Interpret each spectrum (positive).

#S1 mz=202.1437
97.935 60
139.112 466 C9H15O+ loss of CH5NO2
142.159 145
149.096 455 C10H13O+ loss of 2 H2O + NH3
166.123 139 C10H16NO+ loss of 2 H2O
167.107 999 C10H15O2+ loss of H2O + NH3
177.123 56
184.133 431 C10H18NO2+ loss of H2O
184.206 61
185.117 543 C10H17O3+ loss of NH3
Best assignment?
The ion is C10H20NO3+. Retention time: 3.5 min.

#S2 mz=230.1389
107.085 233 C8H11+
121.101 971 C9H13+
125.096 177 C8H13O+
131.085 339 C10H11+ loss of CH9NO4
133.065 104 C9H9O+ loss of C2H11NO3
139.112 233 C9H15O+ loss of C2H5NO3
149.096 814 C10H13O+ loss of CH7NO3
167.107 999 C10H15O2+ loss of CH5NO2
177.091 111 C11H13O2+ loss of 2 H2O + NH3
195.102 155 C11H15O3+ loss of H2O + NH3
Best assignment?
The ion is C11H20NO4+. Retention time: 4.2 min.

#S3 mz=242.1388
82.073 20
104.957 25
161.096 94 C11H13O+ loss of CH7NO3
189.091 113 C12H13O2+ loss of 2 H2O + NH3
207.102 198 C12H15O3+ loss of H2O + NH3
210.112 51 C11H16NO3+ loss of CH4O
224.128 999 C12H18NO3+ loss of H2O
225.112 400 C12H17O4+ loss of NH3
Which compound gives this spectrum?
The ion is C12H20NO4+. Retention time: 4.5 min.

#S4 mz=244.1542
143.070 51 C7H11O3+
167.107 80 C10H15O2+ loss of C2H7NO2
177.091 260 C11H13O2+ loss of CH9NO2
183.928 38
184.133 138 C10H18NO2+ loss of C2H4O2
194.117 60 C11H16NO2+ loss of CH6O2
209.117 659 C12H17O3+ loss of H2O + NH3
226.144 115 C12H20NO3+ loss of H2O
227.128 999 C12H19O4+ loss of NH3
233.901 43
Annotation?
The ion is C12H22NO4+. Retention time: 5.2 min.

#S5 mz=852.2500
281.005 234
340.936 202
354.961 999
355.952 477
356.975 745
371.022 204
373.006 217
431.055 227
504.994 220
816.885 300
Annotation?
Unassigned. Retention time: 5.3 min.

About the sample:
Sample origin: Cyanobacteria
MS platform: LTQ Orbitrap Elite
Preparation in this study: LTQ Orbitrap Elite, high-resolution Orbitrap readout; targeted and DDA MS2 and MS3 with HCD and CID fragmentation.
Run type: standard
Material: toronamide
Method: MS2 CID and HCD
Project: Toronamide high-resolution MS2 and MS3
Tags: Toronamide, MS3, Fragmentation Trees
